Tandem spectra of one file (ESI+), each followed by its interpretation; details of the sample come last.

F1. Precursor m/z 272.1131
Vs (>50%) at m/z 226.1076 [C11H16NO4+].
S (15-50%) at m/z 158.0450 [C6H8NO4+],180.1020 [C10H14NO2+],208.0970 [C11H14NO3+].
M (4-15%) at m/z 113.0234 [C5H5O3+],132.1020 [C6H14NO2+],162.0915 [C10H12NO+],164.1072 [C10H14NO+],182.1177 [C10H16NO2+],227.1110,272.1131 [precursor].
W (<4%) at m/z 136.1122,140.0343,170.0449.
ID: Ion C12H18NO6+, likely [M+H]+ of C12H17NO6; structure open. Class: Carboxylic acids and derivatives. tR 248 s.

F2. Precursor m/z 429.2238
Vs (>50%) at m/z 252.1234 [C13H18NO4+],298.1289 [C14H20NO6+],383.2181 [C19H31N2O6+].
S (15-50%) at m/z 270.1340 [C13H20NO5+],337.2127 [C18H29N2O4+].
M (4-15%) at m/z 132.1023 [C6H14NO2+],253.1270,269.1499 [C13H21N2O4+],299.1324,365.2078 [C19H29N2O5+],384.2218.
W (<4%) at m/z 140.0708,224.1283,271.1378.
ID: Ion C20H33N2O8+, likely [M+H]+ of C20H32N2O8; structure open. Class: Carboxylic acids and derivatives. tR 248 s.

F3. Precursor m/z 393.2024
Vs (>50%) at m/z 120.0809 [C8H10N+],182.1178 [C10H16NO2+],216.1022 [C13H14NO2+],228.1233 [C11H18NO4+],262.1077 [C14H16NO4+].
S (15-50%) at m/z 114.0551 [C5H8NO2+],144.0657 [C6H10NO3+],166.0864 [C9H12NO2+],200.1282 [C10H18NO3+],234.1128 [C13H16NO3+],244.0971 [C14H14NO3+].
M (4-15%) at m/z 113.0597 [C6H9O2+],116.0707 [C5H10NO2+],217.1055.
ID: Ion C20H29N2O6+, likely [M+H]+ of C20H28N2O6; structure open. tR 250 s.

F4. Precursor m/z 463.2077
Vs (>50%) at m/z 252.1234 [C13H18NO4+],270.1340 [C13H20NO5+],286.1078 [C16H16NO4+],298.1290 [C14H20NO6+],332.1134 [C17H18NO6+],417.2027 [C22H29N2O6+].
S (15-50%) at m/z 120.0810 [C8H10N+],304.1184 [C16H18NO5+],371.1974 [C21H27N2O4+].
M (4-15%) at m/z 258.1131 [C15H16NO3+],287.1114,299.1323,399.1916 [C22H27N2O5+],418.2061.
ID: Ion C23H31N2O8+, likely [M+H]+ of C23H30N2O8; structure open. Class: Carboxylic acids and derivatives. tR 252 s.

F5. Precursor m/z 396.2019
Vs (>50%) at m/z 120.0809 [C8H10N+],258.1493 [C16H20NO2+].
S (15-50%) at m/z 231.1231 [C11H19O5+],286.1441 [C17H20NO3+],378.1917 [C20H28NO6+].
M (4-15%) at m/z 103.0391 [C4H7O3+],121.0842,157.0862 [C8H13O3+],222.1129 [C12H16NO3+],259.1528,304.1550 [C17H22NO4+],360.1809 [C20H26NO5+],379.1951.
W (<4%) at m/z 287.1474.
ID: Ion C20H30NO7+, likely [M+H]+ of C20H29NO7; structure open. Class: Carboxylic acids and derivatives. tR 252 s.

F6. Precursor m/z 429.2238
Vs (>50%) at m/z 252.1235 [C13H18NO4+],270.1341 [C13H20NO5+],298.1290 [C14H20NO6+].
S (15-50%) at m/z 337.2127 [C18H29N2O4+],383.2184 [C19H31N2O6+].
M (4-15%) at m/z 132.1022 [C6H14NO2+],224.1286 [C12H18NO3+],253.1267,269.1499 [C13H21N2O4+],271.1378,299.1324,365.2076 [C19H29N2O5+],384.2214.
W (<4%) at m/z 338.2161.
ID: Ion C20H33N2O8+, likely [M+H]+ of C20H32N2O8; structure open. Class: Carboxylic acids and derivatives. tR 254 s.

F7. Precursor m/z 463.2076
Vs (>50%) at m/z 286.1077 [C16H16NO4+],332.1132 [C17H18NO6+].
S (15-50%) at m/z 120.0809 [C8H10N+],252.1234 [C13H18NO4+],298.1288 [C14H20NO6+],303.1706 [C17H23N2O3+],304.1183 [C16H18NO5+],349.1761 [C18H25N2O5+],371.1971 [C21H27N2O4+],399.1920 [C22H27N2O5+],417.2025 [C22H29N2O6+].
M (4-15%) at m/z 270.1339 [C13H20NO5+],333.1167,353.1863 [C21H25N2O3+].
ID: Ion C23H31N2O8+, likely [M+H]+ of C23H30N2O8; structure open. Class: Carboxylic acids and derivatives. tR 257 s.

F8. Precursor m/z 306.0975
Vs (>50%) at m/z 120.0809 [C8H10N+],198.0915 [C13H12NO+],214.0865 [C13H12NO2+],260.0920 [C14H14NO4+].
S (15-50%) at m/z 113.0234 [C5H5O3+],166.0865 [C9H12NO2+],170.0965 [C12H12N+],196.0759 [C13H10NO+],232.0971 [C13H14NO3+],242.0814 [C14H12NO3+].
M (4-15%) at m/z 119.0731 [C8H9N+•],131.0493 [C9H7O+],168.0293 [C7H6NO4+],306.0977 [precursor].
ID: Ion formula C15H16NO6+; adduct and structure open. tR 262 s.

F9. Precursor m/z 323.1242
Vs (>50%) at m/z 260.0920 [C14H14NO4+],306.0975 [C15H16NO6+].
S (15-50%) at m/z 166.0865 [C9H12NO2+],198.0914 [C13H12NO+],214.0864 [C13H12NO2+],242.0814 [C14H12NO3+].
M (4-15%) at m/z 113.0233 [C5H5O3+],120.0809 [C8H10N+],196.0758 [C13H10NO+],232.0972 [C13H14NO3+],243.0851,258.1494,261.0956,307.1011.
ID: Ion C15H19N2O6+, likely [M+NH4]+ of C15H15NO6; structure open. Class: Carboxylic acids and derivatives. tR 262 s.

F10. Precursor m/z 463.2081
Vs (>50%) at m/z 252.1233 [C13H18NO4+],270.1339 [C13H20NO5+],286.1077 [C16H16NO4+],298.1289 [C14H20NO6+],332.1132 [C17H18NO6+],417.2022 [C22H29N2O6+].
S (15-50%) at m/z 120.0809 [C8H10N+],224.1282 [C12H18NO3+],304.1184 [C16H18NO5+],371.1970 [C21H27N2O4+],399.1920 [C22H27N2O5+].
M (4-15%) at m/z 303.1343 [C16H19N2O4+],333.1160,418.2047.
ID: Ion C23H31N2O8+, likely [M+H]+ of C23H30N2O8; structure open. Class: Carboxylic acids and derivatives. tR 263 s.

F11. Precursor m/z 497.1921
Vs (>50%) at m/z 286.1077 [C16H16NO4+],332.1132 [C17H18NO6+].
S (15-50%) at m/z 304.1183 [C16H18NO5+],433.1765 [C25H25N2O5+],451.1867 [C25H27N2O6+].
M (4-15%) at m/z 120.0809 [C8H10N+],222.1283 [C16H16N+],287.1112,333.1163,337.1549 [C20H21N2O3+],383.1613 [C21H23N2O5+],387.1705 [C24H23N2O3+],405.1811 [C24H25N2O4+],452.1911.
ID: Tentative composition C26H29N2O8+. Class: Carboxylic acids and derivatives. tR 263 s.

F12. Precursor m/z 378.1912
Vs (>50%) at m/z 120.0809 [C8H10N+],258.1492 [C16H20NO2+].
S (15-50%) at m/z 286.1443 [C17H20NO3+],378.1916 [precursor].
M (4-15%) at m/z 103.0391 [C4H7O3+],111.0805 [C7H11O+],222.1125 [C12H16NO3+],231.1231 [C11H19O5+],259.1528,360.1809 [C20H26NO5+].
W (<4%) at m/z 132.1018,157.0860,173.0601,304.1550.
ID: Ion formula C20H28NO6+; adduct and structure open. Class: Carboxylic acids and derivatives. tR 270 s.

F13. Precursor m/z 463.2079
Vs (>50%) at m/z 252.1233 [C13H18NO4+],298.1288 [C14H20NO6+].
S (15-50%) at m/z 120.0809 [C8H10N+],303.1706 [C17H23N2O3+],399.1918 [C22H27N2O5+],417.2025 [C22H29N2O6+].
M (4-15%) at m/z 253.1270,285.1237 [C16H17N2O3+],286.1077 [C16H16NO4+],303.1342 [C16H19N2O4+],332.1133 [C17H18NO6+],349.1763 [C18H25N2O5+],371.1969 [C21H27N2O4+],418.2053.
ID: Ion C23H31N2O8+, likely [M+H]+ of C23H30N2O8; structure open. Class: Carboxylic acids and derivatives. tR 272 s.

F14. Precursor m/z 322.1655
Vs (>50%) at m/z 258.1492 [C16H20NO2+].
S (15-50%) at m/z 120.0809 [C8H10N+],166.0864 [C9H12NO2+].
M (4-15%) at m/z 259.1526,286.1440 [C17H20NO3+],304.1547 [C17H22NO4+].
W (<4%) at m/z 111.0805,131.0494,132.1020,173.0599.
ID: Ion C17H24NO5+, likely [M+H]+ of C17H23NO5; structure open. Class: Carboxylic acids and derivatives. tR 288 s.

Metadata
Species: Streptomyces sp. BK329
Mass spectrometer: Q Exactive
Preparation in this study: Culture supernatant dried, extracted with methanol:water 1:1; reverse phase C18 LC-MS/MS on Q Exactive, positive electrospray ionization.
Medium: R2A
Extract: methanol-water (1:1)
Strain: Streptomyces sp. BK329
Material: culture supernatant
Method: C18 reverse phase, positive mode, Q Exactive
Project: Populus trees 153 microbial isolates
MassIVE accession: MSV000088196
